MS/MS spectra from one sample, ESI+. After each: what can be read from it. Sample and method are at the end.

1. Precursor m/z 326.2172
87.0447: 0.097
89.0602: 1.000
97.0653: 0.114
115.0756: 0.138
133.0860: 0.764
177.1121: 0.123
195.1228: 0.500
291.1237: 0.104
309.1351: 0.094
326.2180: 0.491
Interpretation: Ion C14H32NO7+, likely [M+NH4]+ of C14H28O7; structure open. Estimated probability 0.94. It comes off at 4.0 min.
Peaks: 87.0447 C4H7O2+; 89.0602 C4H9O2+; 97.0653 C6H9O+; 115.0756 C6H11O2+; 177.1121 C8H17O4+; 195.1228 C8H19O5+; 326.2180 C14H32NO7+ precursor
Candidates for C14H28O7 [M+NH4]+, with the chance of each: C=COCCOCCOCCOCCOCCOCCO, p=13%; 21-Crown-7, C1COCCOCCOCCOCCOCCOCCO1, p=3%; none of these, p=84%

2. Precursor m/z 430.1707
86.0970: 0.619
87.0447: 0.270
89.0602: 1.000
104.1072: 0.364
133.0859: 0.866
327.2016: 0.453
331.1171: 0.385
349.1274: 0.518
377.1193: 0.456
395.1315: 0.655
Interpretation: Composition C19H28NO10+; not identified further. Estimated probability 1.00. It comes off at 4.2 min.
Peaks: 87.0447 C4H7O2+; 89.0602 C4H9O2+; 331.1171 C18H19O6+; 349.1274 C18H21O7+

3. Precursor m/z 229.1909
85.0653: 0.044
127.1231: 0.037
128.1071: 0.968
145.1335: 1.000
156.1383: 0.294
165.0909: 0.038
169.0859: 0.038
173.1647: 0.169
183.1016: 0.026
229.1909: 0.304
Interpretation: Ion C12H25N2O2+, likely [M+H]+ of C12H24N2O2; structure open. Estimated probability 0.97. It comes off at 4.2 min.
Peaks: 85.0653 C5H9O+; 128.1071 C7H14NO+; 145.1335 C7H17N2O+; 156.1383 C9H18NO+; 173.1647 C9H21N2O+; 229.1909 C12H25N2O2+ precursor

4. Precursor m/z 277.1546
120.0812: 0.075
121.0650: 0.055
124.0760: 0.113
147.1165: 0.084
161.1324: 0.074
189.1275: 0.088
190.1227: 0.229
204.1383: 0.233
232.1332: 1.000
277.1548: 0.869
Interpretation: Ion C15H21N2O3+, likely [M+H]+ of C15H20N2O3; structure open. Estimated probability 0.87. It comes off at 4.3 min.
Peaks: 120.0812 C8H10N+; 121.0650 C8H9O+; 124.0760 C7H10NO+; 147.1165 C11H15+; 161.1324 C12H17+; 189.1275 C13H17O+; 190.1227 C12H16NO+; 204.1383 C13H18NO+; 232.1332 C14H18NO2+; 277.1548 C15H21N2O3+ precursor

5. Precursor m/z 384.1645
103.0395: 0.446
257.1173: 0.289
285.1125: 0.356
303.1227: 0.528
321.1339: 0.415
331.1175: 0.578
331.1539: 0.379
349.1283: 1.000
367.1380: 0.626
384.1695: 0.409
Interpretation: Ion C18H26NO8+, likely [M+NH4]+ of C18H22O8; structure open. Estimated probability 0.94. It comes off at 4.3 min.
Peaks: 103.0395 C4H7O3+; 257.1173 C16H17O3+; 285.1125 C17H17O4+; 303.1227 C17H19O5+; 321.1339 C17H21O6+; 331.1175 C18H19O6+; 349.1283 C18H21O7+; 367.1380 C18H23O8+; 384.1695 C18H26NO8+ precursor

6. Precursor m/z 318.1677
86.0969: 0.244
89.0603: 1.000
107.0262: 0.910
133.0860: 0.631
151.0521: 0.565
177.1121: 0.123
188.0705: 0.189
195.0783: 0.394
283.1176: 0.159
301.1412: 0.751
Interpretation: Composition C12H29ClNO6+; not identified further. Estimated probability 0.92. It comes off at 4.3 min.
Peaks: 89.0603 C4H9O2+; 107.0262 C4H8ClO+; 151.0521 C6H12ClO2+; 301.1412 C12H26ClO6+

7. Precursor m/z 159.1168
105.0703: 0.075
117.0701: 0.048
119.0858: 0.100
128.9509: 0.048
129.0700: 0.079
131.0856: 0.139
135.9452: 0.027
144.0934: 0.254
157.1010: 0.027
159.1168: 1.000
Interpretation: Composition C12H15+; not identified further. Estimated probability 0.92. It comes off at 4.4 min.
Peaks: 105.0703 C8H9+; 117.0701 C9H9+; 119.0858 C9H11+; 129.0700 C10H9+; 144.0934 C11H12+•; 159.1168 C12H15+ precursor

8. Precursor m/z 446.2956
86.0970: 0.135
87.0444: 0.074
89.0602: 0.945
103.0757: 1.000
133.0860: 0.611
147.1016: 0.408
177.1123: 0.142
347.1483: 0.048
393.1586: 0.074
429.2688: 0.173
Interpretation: Ion C19H44NO10+, likely [M+NH4]+ of C19H40O10; structure open. Likely class: Organooxygen compounds. Estimated probability 0.95. It comes off at 4.4 min.
Peaks: 87.0444 C4H7O2+; 89.0602 C4H9O2+; 103.0757 C5H11O2+; 147.1016 C7H15O3+; 177.1123 C8H17O4+; 429.2688 C19H41O10+
Candidates for C19H40O10 [M+NH4]+, with the chance of each: nonaethylene glycol monomethyl ether, COCCOCCOCCOCCOCCOCCOCCOCCOCCO, p=50%; none of these, p=50%

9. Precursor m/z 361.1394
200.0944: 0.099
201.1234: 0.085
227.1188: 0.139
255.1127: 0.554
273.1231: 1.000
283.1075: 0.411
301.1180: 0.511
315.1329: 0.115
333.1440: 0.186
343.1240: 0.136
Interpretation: Ion C18H21N2O6+, likely [M+H]+ of C18H20N2O6; structure open. Estimated probability 0.95. It comes off at 4.4 min.
Peaks: 227.1188 C14H15N2O+; 255.1127 C15H15N2O2+; 273.1231 C15H17N2O3+; 283.1075 C16H15N2O3+; 301.1180 C16H17N2O4+; 333.1440 C17H21N2O5+
Candidates for C18H20N2O6 [M+H]+, with the chance of each: CC1=C(CCC(=O)O)C(=Cc2[nH]c(C=O)c(C)c2CCC(=O)O)NC1=O (in silico), p=9%; Cc1c(-c2[nH]c(C=O)c(CCC(=O)O)c2C)[nH]c(C=O)c1CCC(=O)O (in silico), p=3%; Cc1c(C=O)[nH]c(-c2[nH]c(C=O)c(C)c2CCC(=O)O)c1CCC(=O)O (in silico), p=3%; none of these, p=85%

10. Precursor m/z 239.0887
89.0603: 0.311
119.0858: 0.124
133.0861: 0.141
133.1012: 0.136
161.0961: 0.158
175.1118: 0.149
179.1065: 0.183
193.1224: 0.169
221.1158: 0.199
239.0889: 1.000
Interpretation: Composition C10H16NaO5+; not identified further. This ion alone may not settle the call. Estimated probability 0.94. It comes off at 4.4 min.
Peaks: 89.0603 C4H9O2+; 119.0858 C9H11+; 239.0889 C10H16NaO5+ precursor

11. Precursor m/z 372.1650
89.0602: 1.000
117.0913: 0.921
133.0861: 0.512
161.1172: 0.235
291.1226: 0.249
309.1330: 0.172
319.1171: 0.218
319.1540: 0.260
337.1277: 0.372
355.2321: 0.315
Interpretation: Composition C17H26NO8+; not identified further. Estimated probability 1.00. It comes off at 4.4 min.
Peaks: 89.0602 C4H9O2+; 117.0913 C6H13O2+; 161.1172 C8H17O3+; 291.1226 C16H19O5+; 309.1330 C16H21O6+; 319.1171 C17H19O6+; 337.1277 C17H21O7+

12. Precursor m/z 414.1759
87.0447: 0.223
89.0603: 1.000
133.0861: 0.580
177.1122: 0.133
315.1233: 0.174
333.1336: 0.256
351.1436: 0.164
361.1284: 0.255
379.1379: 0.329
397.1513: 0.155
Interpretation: Composition C19H28NO9+; not identified further. Estimated probability 1.00. It comes off at 4.5 min.
Peaks: 87.0447 C4H7O2+; 89.0603 C4H9O2+; 177.1122 C8H17O4+; 315.1233 C18H19O5+; 333.1336 C18H21O6+; 351.1436 C18H23O7+; 361.1284 C19H21O7+; 379.1379 C19H23O8+; 397.1513 C19H25O9+

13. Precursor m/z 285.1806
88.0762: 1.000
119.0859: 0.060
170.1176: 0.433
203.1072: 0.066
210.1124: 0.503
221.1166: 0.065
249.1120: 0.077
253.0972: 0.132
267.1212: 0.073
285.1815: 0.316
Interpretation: Best ion formula, uncertain: C14H25N2O4+. Estimated probability 0.82. It comes off at 4.5 min.
Peaks: 88.0762 C4H10NO+; 119.0859 C9H11+; 170.1176 C9H16NO2+; 203.1072 C13H15O2+; 210.1124 C11H16NO3+; 221.1166 C13H17O3+; 285.1815 C14H25N2O4+ precursor

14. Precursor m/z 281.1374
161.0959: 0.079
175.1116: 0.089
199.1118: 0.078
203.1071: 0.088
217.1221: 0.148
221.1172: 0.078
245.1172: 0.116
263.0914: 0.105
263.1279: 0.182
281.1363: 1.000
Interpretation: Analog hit: artemisinin | CC1CCC2C(C)C(=O)OC3OC4(C)CCC1C32OO4 | [M+H-H2O]+ | delta +15.9949 | +O. (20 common, 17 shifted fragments) Ion formula C15H21O5+. Probably an extra oxygen (hydroxylated or oxidized form); the site is not known. Treat the relationship as a lead only. It comes off at 4.5 min.
Peaks: 161.0959 C11H13O+; 175.1116 C12H15O+; 199.1118 C14H15O+; 203.1071 C13H15O2+; 217.1221 C14H17O2+; 221.1172 C13H17O3+; 245.1172 C15H17O3+; 263.1279 C15H19O4+; 281.1363 C15H21O5+ precursor

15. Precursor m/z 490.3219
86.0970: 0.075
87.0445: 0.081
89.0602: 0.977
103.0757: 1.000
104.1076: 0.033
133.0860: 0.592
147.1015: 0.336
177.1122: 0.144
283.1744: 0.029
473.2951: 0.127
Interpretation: Composition C21H48NO11+; not identified further. Likely class: Organooxygen compounds. Estimated probability 1.00. It comes off at 4.6 min.
Peaks: 87.0445 C4H7O2+; 89.0602 C4H9O2+; 103.0757 C5H11O2+; 147.1015 C7H15O3+; 177.1122 C8H17O4+; 473.2951 C21H45O11+

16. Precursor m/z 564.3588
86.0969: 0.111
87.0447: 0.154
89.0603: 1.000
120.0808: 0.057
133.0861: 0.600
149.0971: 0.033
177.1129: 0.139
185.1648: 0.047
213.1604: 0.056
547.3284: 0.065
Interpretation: Composition C24H54NO13+; not identified further. Likely class: Organooxygen compounds. Estimated probability 1.00. It comes off at 4.6 min.
Peaks: 87.0447 C4H7O2+; 89.0603 C4H9O2+; 177.1129 C8H17O4+

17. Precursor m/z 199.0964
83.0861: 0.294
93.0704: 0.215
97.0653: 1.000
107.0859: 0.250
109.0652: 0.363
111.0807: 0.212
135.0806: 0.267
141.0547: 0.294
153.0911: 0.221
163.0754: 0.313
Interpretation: Composition C10H15O4+; not identified further. Estimated probability 1.00. It comes off at 4.6 min.
Peaks: 83.0861 C6H11+; 93.0704 C7H9+; 97.0653 C6H9O+; 107.0859 C8H11+; 109.0652 C7H9O+; 111.0807 C7H11O+; 141.0547 C7H9O3+; 153.0911 C9H13O2+; 163.0754 C10H11O2+

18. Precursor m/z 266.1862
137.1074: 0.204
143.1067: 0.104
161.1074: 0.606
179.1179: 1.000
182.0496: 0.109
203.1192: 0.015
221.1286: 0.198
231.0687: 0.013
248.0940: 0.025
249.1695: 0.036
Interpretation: C14H24N3O2+ fits the precursor and fragments; [M+H]+ of C14H23N3O2. Structure not assigned. It comes off at 4.6 min.
Peaks: 137.1074 C8H13N2+; 143.1067 C8H15O2+; 161.1074 C10H13N2+; 179.1179 C10H15N2O+; 221.1286 C12H17N2O2+

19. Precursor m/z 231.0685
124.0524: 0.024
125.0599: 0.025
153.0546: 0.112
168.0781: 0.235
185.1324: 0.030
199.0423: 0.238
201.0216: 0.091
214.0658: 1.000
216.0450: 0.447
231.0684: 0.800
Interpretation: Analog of Tolmesoxide (COc1cc(C)c([S+](C)[O-])cc1OC); mass difference +15.9949, +O. (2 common, 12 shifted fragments) So [M+H]+ of C10H14O4S. Reads as an extra oxygen (hydroxylated or oxidized form). The link is tentative. It comes off at 4.7 min.
Peaks: 125.0599 C7H9O2+; 153.0546 C8H9O3+; 168.0781 C9H12O3+•; 199.0423 C9H11O3S+; 201.0216 C8H9O4S+; 214.0658 C10H14O3S+•; 216.0450 C9H12O4S+•; 231.0684 C10H15O4S+ precursor

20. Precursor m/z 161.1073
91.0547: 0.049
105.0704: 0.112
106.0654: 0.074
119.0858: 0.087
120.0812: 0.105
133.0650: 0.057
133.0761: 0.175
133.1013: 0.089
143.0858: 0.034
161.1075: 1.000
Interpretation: Composition C10H13N2+; not identified further. Estimated probability 1.00. It comes off at 4.7 min.
Peaks: 91.0547 C7H7+; 105.0704 C8H9+; 106.0654 C7H8N+; 119.0858 C9H11+; 120.0812 C8H10N+; 133.0761 C8H9N2+; 161.1075 C10H13N2+ precursor

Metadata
Source given for the study: environmental samples
Instrument: Q Exactive
Preparation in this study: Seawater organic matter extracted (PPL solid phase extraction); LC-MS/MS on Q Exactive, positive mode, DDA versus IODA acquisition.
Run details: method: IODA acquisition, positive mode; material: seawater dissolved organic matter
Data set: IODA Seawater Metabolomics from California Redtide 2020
